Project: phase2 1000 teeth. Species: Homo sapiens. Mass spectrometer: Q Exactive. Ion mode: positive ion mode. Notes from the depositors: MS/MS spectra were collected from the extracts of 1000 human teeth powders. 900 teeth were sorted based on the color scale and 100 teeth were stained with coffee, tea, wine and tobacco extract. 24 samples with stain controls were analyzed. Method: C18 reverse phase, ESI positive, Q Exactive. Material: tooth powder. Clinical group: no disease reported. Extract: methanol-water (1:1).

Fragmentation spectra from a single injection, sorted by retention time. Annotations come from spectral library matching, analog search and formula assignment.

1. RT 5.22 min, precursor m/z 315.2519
81.0698:9[C6H9+] 83.0853:4 95.0853:14[C7H11+] 97.1008:3 109.1008:3 121.1008:8[C9H13+] 123.1166:5[C9H15+] 135.1165:6[C10H15+] 141.1270:13[C9H17O+] 233.2261:4
251.2366:6[C17H31O+] 269.2467:100[C17H33O2+]
Assignment: Ion C18H35O4+, likely [M+H]+ of C18H34O4; structure open.

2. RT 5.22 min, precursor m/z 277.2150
79.0542:26[C6H7+] 81.0699:33[C6H9+] 91.0541:16[C7H7+] 93.0697:47[C7H9+] 95.0854:33[C7H11+] 99.0803:13[C6H11O+] 105.0697:14[C8H9+] 107.0853:31[C8H11+] 109.1009:14[C8H13+] 119.0853:16[C9H11+]
121.1009:34[C9H13+] 133.1010:19[C10H13+] 135.1165:40[C10H15+] 147.1165:13[C11H15+] 149.1319:17[C11H17+] 179.1424:15[C12H19O+] 259.2048:18[C18H27O+] 277.2151:100[C18H29O2+ (precursor)]
Assignment: Ion formula C18H29O2+; adduct and structure open. Possibly formed in the source.

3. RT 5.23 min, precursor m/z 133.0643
79.0542:13[C6H7+] 88.0213:8 89.0019:5 90.0006:2 91.0544:2 98.0071:6 103.0539:6[C8H7+] 105.0696:44[C8H9+] 117.9591:3 123.0801:20
133.0645:100[C9H9O+ (precursor)]
Assignment: Ion formula C9H9O+; adduct and structure open. Likely class: Benzene and substituted derivatives.

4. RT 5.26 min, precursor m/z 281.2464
81.0698:60[C6H9+] 83.0854:88[C6H11+] 95.0853:67[C7H11+] 97.1009:100[C7H13+] 107.0853:28[C8H11+] 109.1009:48[C8H13+] 111.1166:53[C8H15+] 119.0852:33[C9H11+] 121.1009:33[C9H13+] 123.1164:27[C9H15+]
133.1008:47[C10H13+] 135.1164:29[C10H15+] 147.1164:44[C11H15+] 149.1322:28[C11H17+] 161.1321:37 175.1477:29 245.2257:90[C18H29+] 263.2361:61[C18H31O+]
Assignment: Ion formula C18H33O2+; adduct and structure open. Likely class: Fatty Acyls.

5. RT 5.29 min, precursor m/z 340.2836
81.0698:9[C6H9+] 93.0697:13[C7H9+] 95.0853:11[C7H11+] 99.0803:21[C6H11O+] 105.0695:7[C8H9+] 107.0853:10[C8H11+] 121.1008:13[C9H13+] 135.1165:14[C10H15+] 147.1164:8[C11H15+] 149.1322:8[C11H17+]
151.1118:9[C10H15O+] 161.1324:18[C12H17+] 179.1424:18[C12H19O+] 241.1947:8[C18H25+] 249.0541:17 277.0877:6 277.2154:100[C18H29O2+] 295.2257:19[C18H31O3+]
Assignment: Ion C20H38NO3+, likely [M+NH4]+ of C20H34O3; structure open.

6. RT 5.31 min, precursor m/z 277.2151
79.0543:27[C6H7+] 81.0335:23[C5H5O+] 81.0699:37[C6H9+] 91.0540:16[C7H7+] 93.0697:49[C7H9+] 95.0490:27[C6H7O+] 95.0853:21[C7H11+] 105.0697:20[C8H9+] 107.0853:31[C8H11+] 109.1009:17[C8H13+]
119.0852:16[C9H11+] 121.1009:21[C9H13+] 133.1008:24[C10H13+] 135.1165:20[C10H15+] 147.1165:19[C11H15+] 151.1115:37[C10H15O+] 161.1322:17[C12H17+] 277.2154:100[C18H29O2+ (precursor)]
Assignment: Ion formula C18H29O2+; adduct and structure open. Co-elutes with 5, which gives this ion as a fragment: possibly formed in the source.

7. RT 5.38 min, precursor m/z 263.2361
81.0699:45[C6H9+] 93.0697:11[C7H9+] 95.0853:49[C7H11+] 105.0696:9[C8H9+] 107.0854:13[C8H11+] 109.1010:36[C8H13+] 119.0852:12[C9H11+] 121.1008:17[C9H13+] 123.1165:19[C9H15+] 133.1009:20[C10H13+]
135.1164:16[C10H15+] 147.1167:15[C11H15+] 149.1322:14[C11H17+] 161.1322:16[C12H17+] 163.1475:10[C12H19+] 175.1481:12[C13H19+] 245.2259:59[C18H29+] 263.2364:100[C18H31O+ (precursor)]
Assignment: Ion formula C18H31O+; adduct and structure open. Likely class: Fatty Acyls.

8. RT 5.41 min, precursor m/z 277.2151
79.0543:22[C6H7+] 81.0699:22[C6H9+] 91.0540:12[C7H7+] 93.0697:38[C7H9+] 95.0490:14[C6H7O+] 95.0853:16[C7H11+] 105.0697:15[C8H9+] 107.0853:28[C8H11+] 119.0853:12[C9H11+] 121.1009:15[C9H13+]
133.1009:19[C10H13+] 135.1165:16[C10H15+] 147.1165:17[C11H15+] 149.1322:15[C11H17+] 151.1115:15[C10H15O+] 161.1322:18[C12H17+] 231.2103:10[C17H27+] 277.2154:100[C18H29O2+ (precursor)]
Assignment: Ion formula C18H29O2+; adduct and structure open.

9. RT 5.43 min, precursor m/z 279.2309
81.0698:73[C6H9+] 91.0540:18[C7H7+] 93.0697:22[C7H9+] 95.0853:67[C7H11+] 99.0802:76[C6H11O+] 105.0696:18[C8H9+] 107.0852:18[C8H11+] 109.1009:34[C8H13+] 119.0852:19[C9H11+] 121.1008:28[C9H13+]
123.1164:18[C9H15+] 135.1164:21[C10H15+] 147.1164:85[C11H15+] 163.1477:18[C12H19+] 165.1270:47[C11H17O+] 243.2101:25[C18H27+] 261.2204:47[C18H29O+] 279.2309:100[C18H31O2+ (precursor)]
Assignment: Ion formula C18H31O2+; adduct and structure open.

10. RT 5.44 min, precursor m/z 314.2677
81.0698:23[C6H9+] 93.0697:7[C7H9+] 95.0853:26[C7H11+] 99.0802:22[C6H11O+] 107.0853:7[C8H11+] 109.1009:16[C8H13+] 121.1009:13[C9H13+] 123.1165:11[C9H15+] 135.1165:8[C10H15+] 137.1321:5[C10H17+]
147.1165:22[C11H15+] 163.1479:6[C12H19+] 165.1270:11[C11H17O+] 173.1321:5 243.2102:12[C18H27+] 261.2206:32[C18H29O+] 279.2310:100[C18H31O2+] 297.2414:10[C18H33O3+]
Assignment: Ion formula C18H36NO3+; adduct and structure open.

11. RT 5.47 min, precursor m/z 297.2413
81.0699:52[C6H9+] 83.0855:11[C6H11+] 93.0697:14[C7H9+] 95.0853:53[C7H11+] 99.0802:80[C6H11O+] 107.0853:12[C8H11+] 109.1010:27[C8H13+] 121.1009:22[C9H13+] 123.1166:15[C9H15+] 135.1165:16[C10H15+]
147.1165:69[C11H15+] 153.1271:13[C10H17O+] 163.1114:13[C11H15O+] 163.1478:15[C12H19+] 165.1271:27[C11H17O+] 243.2103:26[C18H27+] 261.2206:37[C18H29O+] 279.2311:100[C18H31O2+]
Assignment: Ion formula C18H33O3+; adduct and structure open.

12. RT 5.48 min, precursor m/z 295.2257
79.0542:23[C6H7+] 81.0698:31[C6H9+] 91.0540:21[C7H7+] 93.0697:45[C7H9+] 95.0853:26[C7H11+] 99.0802:48[C6H11O+] 105.0696:29[C8H9+] 107.0853:30[C8H11+] 119.0853:30[C9H11+] 121.1009:21[C9H13+]
133.1008:21[C10H13+] 135.1165:29[C10H15+] 147.1165:26[C11H15+] 149.1322:22[C11H17+] 151.1114:34[C10H15O+] 161.1321:42[C12H17+] 179.1426:29[C12H19O+] 277.2154:100[C18H29O2+]
Assignment: Ion formula C18H31O3+; adduct and structure open.

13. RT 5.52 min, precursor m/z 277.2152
79.0542:25[C6H7+] 81.0333:10[C5H5O+] 81.0699:23[C6H9+] 91.0540:11[C7H7+] 93.0697:43[C7H9+] 95.0491:14[C6H7O+] 95.0854:18[C7H11+] 105.0696:15[C8H9+] 107.0853:26[C8H11+] 119.0853:11[C9H11+]
121.1010:16[C9H13+] 133.1008:14[C10H13+] 135.1165:17[C10H15+] 147.1166:12[C11H15+] 149.1320:16[C11H17+] 151.1115:17[C10H15O+] 161.1323:21[C12H17+] 277.2155:100[C18H29O2+ (precursor)]
Assignment: Ion formula C18H29O2+; adduct and structure open.

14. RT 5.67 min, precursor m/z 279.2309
79.0542:13[C6H7+] 81.0699:100[C6H9+] 83.0856:11[C6H11+] 93.0696:16[C7H9+] 95.0853:98[C7H11+] 107.0854:16[C8H11+] 109.1009:44[C8H13+] 121.1008:16[C9H13+] 123.1166:21[C9H15+] 133.0645:42
135.1164:20[C10H15+] 137.1323:18[C10H17+] 147.1165:18[C11H15+] 149.0229:14 173.1320:13 243.2103:12[C18H27+] 261.2208:14[C18H29O+] 279.2306:58[C18H31O2+ (precursor)]
Assignment: Lipid FA 18:3 (C18H30O2, [M+H]+), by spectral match.

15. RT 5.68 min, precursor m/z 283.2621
81.0699:86[C6H9+] 83.0855:100[C6H11+] 85.1011:59[C6H13+] 93.0697:44[C7H9+] 95.0853:91[C7H11+] 97.0646:44[C6H9O+] 97.1010:87[C7H13+] 107.0853:57[C8H11+] 109.1010:58[C8H13+] 111.1166:37[C8H15+]
121.1009:85[C9H13+] 125.0958:37[C8H13O+] 135.1165:100[C10H15+] 139.1114:39[C9H15O+] 149.1322:70[C11H17+] 163.1478:57 247.2414:99[C18H31+] 265.2520:52[C18H33O+]
Assignment: Ion formula C18H35O2+; adduct and structure open.

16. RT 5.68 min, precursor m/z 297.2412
81.0699:98[C6H9+] 83.0855:16[C6H11+] 93.0699:33[C7H9+] 95.0854:100[C7H11+] 97.1011:18[C7H13+] 99.0804:16[C6H11O+] 107.0852:30[C8H11+] 109.1010:52[C8H13+] 121.1011:46[C9H13+] 123.1168:25[C9H15+]
135.1165:36[C10H15+] 139.1117:29[C9H15O+] 147.1164:18[C11H15+] 233.2259:17[C17H29+] 243.2107:24[C18H27+] 251.2367:18[C17H31O+] 261.2208:37[C18H29O+] 279.2308:90[C18H31O2+]
Assignment: Ion formula C18H33O3+; adduct and structure open.

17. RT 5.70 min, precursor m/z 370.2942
85.1011:16[C6H13+] 86.0965:7 89.0596:34 93.0699:10[C7H9+] 121.0645:77[C8H9O+] 133.0857:22 139.0753:11[C8H11O2+] 147.0801:4 163.1116:6[C11H15O+] 165.0908:66[C10H13O2+]
227.1275:100[C12H19O4+] 261.2216:6[C18H29O+] 291.2309:5[C19H31O2+] 353.3622:4
Assignment: Ion formula C21H40NO4+; adduct and structure open.

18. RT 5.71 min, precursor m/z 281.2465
81.0698:92[C6H9+] 83.0854:97[C6H11+] 85.1011:18[C6H13+] 93.0697:25[C7H9+] 95.0853:100[C7H11+] 97.1010:85[C7H13+] 99.0802:66[C6H11O+] 107.0853:25[C8H11+] 109.1009:58[C8H13+] 111.1166:27[C8H15+]
119.0851:17[C9H11+] 121.1009:25[C9H13+] 123.1164:26[C9H15+] 133.1008:25[C10H13+] 135.1164:19[C10H15+] 147.1165:25[C11H15+] 149.1322:22[C11H17+] 161.1322:19
Assignment: Ion formula C18H33O2+; adduct and structure open.

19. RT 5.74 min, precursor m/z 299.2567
81.0698:64[C6H9+] 83.0854:91[C6H11+] 85.1011:84[C6H13+] 95.0853:86[C7H11+] 97.1010:100[C7H13+] 109.1009:48[C8H13+] 111.1165:47[C8H15+] 113.0958:88[C7H13O+] 121.1009:21[C9H13+] 123.1165:30[C9H15+]
133.1008:25[C10H13+] 135.1164:32[C10H15+] 147.1165:24[C11H15+] 161.1321:24[C12H17+] 245.2258:39[C18H29+] 253.2520:22[C17H33O+] 263.2361:33[C18H31O+] 299.2570:79[C18H35O3+ (precursor)]
Assignment: Ion formula C18H35O3+; adduct and structure open.

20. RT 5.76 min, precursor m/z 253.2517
81.0698:100[C6H9+] 83.0854:22[C6H11+] 85.1010:18[C6H13+] 95.0853:60[C7H11+] 97.1009:30[C7H13+] 109.1010:47[C8H13+] 111.1165:11[C8H15+] 113.0958:19[C7H13O+] 123.1165:55[C9H15+] 125.1322:5[C9H17+]
127.1115:12[C8H15O+] 137.1320:12[C10H17+] 141.1270:86[C9H17O+] 151.1479:6[C11H19+] 169.1583:8[C11H21O+] 179.1790:4 235.2416:19[C17H31+] 253.2518:58[C17H33O+ (precursor)]
Assignment: Ion formula C17H33O+; adduct and structure open.

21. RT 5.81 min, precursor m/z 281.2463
79.0542:22[C6H7+] 81.0698:100[C6H9+] 83.0854:43[C6H11+] 91.0539:13[C7H7+] 93.0696:12[C7H9+] 95.0852:56[C7H11+] 97.1009:41[C7H13+] 105.0695:12[C8H9+] 107.0852:31[C8H11+] 109.1008:38[C8H13+]
111.1164:15[C8H15+] 119.0851:17[C9H11+] 121.1008:14[C9H13+] 123.1164:40[C9H15+] 133.1007:22[C10H13+] 141.1268:46[C9H17O+] 147.1163:14[C11H15+] 245.2255:14[C18H29+]
Assignment: Ion formula C18H33O2+; adduct and structure open.

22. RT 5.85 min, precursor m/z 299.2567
81.0699:100[C6H9+] 83.0855:61[C6H11+] 95.0853:67[C7H11+] 97.1010:67[C7H13+] 107.0853:28[C8H11+] 109.1010:51[C8H13+] 111.1166:32[C8H15+] 121.1010:18[C9H13+] 123.1165:50[C9H15+] 133.1009:26[C10H13+]
141.1270:82[C9H17O+] 147.1164:19[C11H15+] 161.1323:18[C12H17+] 245.2258:41[C18H29+] 253.2521:19 263.2363:31[C18H31O+] 281.2467:16[C18H33O2+] 299.2571:35[C18H35O3+ (precursor)]
Assignment: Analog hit: FA 18:2 | [M+H]+ | delta +18.0106 | +H2O. 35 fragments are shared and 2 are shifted. That gives C18H35O3+. Probably water added: a hydrated form, or a less dehydrated ion of the same compound; the site is not known. Treat the relationship as a lead only.

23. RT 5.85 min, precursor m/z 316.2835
81.0698:37[C6H9+] 83.0854:27[C6H11+] 95.0853:30[C7H11+] 97.1010:36[C7H13+] 107.0853:10[C8H11+] 109.1010:20[C8H13+] 111.1166:20[C8H15+] 121.1009:9[C9H13+] 123.1165:21[C9H15+] 133.1008:12[C10H13+]
141.1270:34[C9H17O+] 155.1426:13[C10H19O+] 161.1321:9[C12H17+] 245.2258:34[C18H29+] 253.2519:13[C17H33O+] 263.2361:37[C18H31O+] 281.2465:22[C18H33O2+] 299.2570:100[C18H35O3+]
Assignment: Ion formula C18H38NO3+; adduct and structure open. Likely class: Fatty Acyls.

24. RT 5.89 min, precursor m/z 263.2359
79.0541:11[C6H7+] 81.0699:46[C6H9+] 93.0695:19[C7H9+] 95.0853:53[C7H11+] 107.0851:20[C8H11+] 109.1008:35[C8H13+] 119.0855:15[C9H11+] 121.1008:21[C9H13+] 123.1166:21[C9H15+] 133.1008:19[C10H13+]
135.1164:15[C10H15+] 147.1163:16[C11H15+] 149.1318:14[C11H17+] 161.1317:17[C12H17+] 163.1476:11[C12H19+] 175.1476:12[C13H19+] 245.2256:68[C18H29+] 263.2359:100[C18H31O+ (precursor)]
Assignment: Ion formula C18H31O+; adduct and structure open.

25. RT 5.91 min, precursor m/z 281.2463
79.0542:17[C6H7+] 81.0698:100[C6H9+] 83.0854:53[C6H11+] 95.0853:80[C7H11+] 97.1010:48[C7H13+] 107.0852:30[C8H11+] 109.1009:55[C8H13+] 111.1165:16[C8H15+] 121.1009:19[C9H13+] 123.1164:40[C9H15+]
133.1008:24[C10H13+] 141.1270:33[C9H17O+] 147.1165:19[C11H15+] 161.1321:16 245.2257:23[C18H29+] 246.2287:18 263.2362:17[C18H31O+] 264.2395:22
Assignment: Ion formula C18H33O2+; adduct and structure open.

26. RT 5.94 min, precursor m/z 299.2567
81.0698:100[C6H9+] 83.0854:72[C6H11+] 95.0853:71[C7H11+] 97.1009:85[C7H13+] 107.0852:34[C8H11+] 109.1009:57[C8H13+] 111.1165:39[C8H15+] 119.0852:19[C9H11+] 121.1009:23[C9H13+] 123.1164:56[C9H15+]
133.1008:36[C10H13+] 141.1270:97[C9H17O+] 147.1164:25[C11H15+] 161.1320:20[C12H17+] 245.2256:58[C18H29+] 253.2518:22[C17H33O+] 263.2361:42[C18H31O+] 299.2574:38[C18H35O3+ (precursor)]
Assignment: Ion formula C18H35O3+; adduct and structure open.

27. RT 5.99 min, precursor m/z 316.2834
81.0698:37[C6H9+] 83.0855:32[C6H11+] 95.0855:29[C7H11+] 97.1010:35[C7H13+] 107.0855:15[C8H11+] 109.1008:24[C8H13+] 111.1163:19[C8H15+] 123.1165:32[C9H15+] 133.1008:10[C10H13+] 141.1271:40[C9H17O+]
147.1164:9[C11H15+] 151.1115:8[C10H15O+] 161.1320:9[C12H17+] 245.2261:23[C18H29+] 253.2507:14 263.2362:36[C18H31O+] 281.2461:18[C18H33O2+] 299.2568:100[C18H35O3+]
Assignment: Ion formula C18H38NO3+; adduct and structure open.

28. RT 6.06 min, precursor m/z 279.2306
79.0542:6[C6H7+] 81.0698:100[C6H9+] 93.0696:8[C7H9+] 95.0853:91[C7H11+] 107.0854:8[C8H11+] 109.1009:70[C8H13+] 121.1009:9[C9H13+] 123.1165:46[C9H15+] 131.0853:6[C10H11+] 135.1163:9[C10H15+]
137.1320:19[C10H17+] 147.1164:6[C11H15+] 149.1322:6[C11H17+] 173.1320:8 187.1478:6 243.2099:7[C18H27+] 261.2206:9[C18H29O+] 279.2310:60[C18H31O2+ (precursor)]
Assignment: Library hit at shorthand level: FA 18:3 | C18H30O2 | [M+H]+.

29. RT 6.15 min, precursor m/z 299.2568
79.0543:17 81.0699:94[C6H9+] 83.0854:61[C6H11+] 95.0853:63[C7H11+] 97.1010:78[C7H13+] 107.0853:33[C8H11+] 109.1009:52[C8H13+] 111.1165:39[C8H15+] 121.1009:18[C9H13+] 123.1166:52[C9H15+]
133.1009:27[C10H13+] 141.1270:100[C9H17O+] 147.1165:20[C11H15+] 161.1320:19[C12H17+] 245.2257:45[C18H29+] 253.2521:24 263.2361:36[C18H31O+] 299.2579:47[C18H35O3+ (precursor)]
Assignment: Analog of FA 18:2; mass difference +18.0106, +H2O. 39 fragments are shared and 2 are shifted. Ion formula C18H35O3+. Probably water added: a hydrated form, or a less dehydrated ion of the same compound; the site is not known. Treat the relationship as a lead only.
